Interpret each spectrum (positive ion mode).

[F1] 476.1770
85.0288 3
97.0297 2
109.0272 2
127.0391 7 C6H7O3+
134.0597 100 C8H8NO+
135.0628 11
145.0498 5 C6H9O4+
151.1134 3
152.0700 67 C8H10NO2+
153.0716 6
162.0539 2
169.0489 3
177.0517 3
224.1048 3
232.0969 3
293.1714 2
295.1856 4
318.0982 2
370.1273 2
473.2359 25
474.2379 12
Likely formula C20H29NO12 ([M+H]+, ion C20H30NO12+). Confidence 0.91. It comes off at 203 s.
Structure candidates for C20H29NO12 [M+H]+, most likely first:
- NC(=O)C(OC1OC(COC2OC(CO)C(O)C(O)C2O)C(O)C(O)C1O)c1ccccc1, p=27%
- CNc1ccccc1C(=O)OC1OC(COC2OC(CO)C(O)C(O)C2O)C(O)C(O)C1O (in silico), p=10%
- something else, p=63%

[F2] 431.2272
119.0854 26 C9H11+
133.0993 23
135.1175 31 C10H15+
137.0955 23 C9H13O+
145.1010 35 C11H13+
147.1158 35 C11H15+
157.1019 32 C12H13+
161.1317 43 C12H17+
163.1113 61 C11H15O+
167.1054 32
173.0953 23 C12H13O+
175.1113 78 C12H15O+
177.1272 74 C12H17O+
187.1474 27 C14H19+
193.1220 85 C12H17O2+
203.1441 29
205.1576 26 C14H21O+
215.1431 57 C15H19O+
217.1592 22 C15H21O+
233.1539 97 C15H21O2+
251.1639 100 C15H23O3+
429.2065 29
Likely formula C21H34O9 ([M+H]+, ion C21H35O9+). Likely class: Prenol lipids. Confidence 0.95. It comes off at 207 s.

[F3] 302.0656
162.0542 4 C9H8NO2+
166.1592 4
186.0558 6
189.0417 4
190.0510 6
196.1111 4
203.0563 5
214.0480 7
215.0554 5
217.0373 5 C11H7NO4+•
231.0516 10 C12H9NO4+•
242.0446 7 C13H8NO4+ (C2H4O2 lost)
243.0521 5 C13H9NO4+•
244.0246 6
246.0764 6 C13H12NO4+ (C2O2 lost)
256.0599 12 C14H10NO4+ (CH2O2 lost)
259.0472 50 C13H9NO5+•
260.0520 8
274.0714 12 C14H12NO5+ (CO lost)
284.0546 6 C15H10NO5+ (H2O lost)
287.0426 24 C14H9NO6+•
302.0652 100 C15H12NO6+ (precursor)
The ion is C15H12NO6+. Confidence 0.99. It comes off at 208 s.

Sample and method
Source given for the study: food metagenome
Instrument: maXis
Method: dilution 1x
Extract: ethanol
Title: GFOP - Food - Plate16 fruit/veg
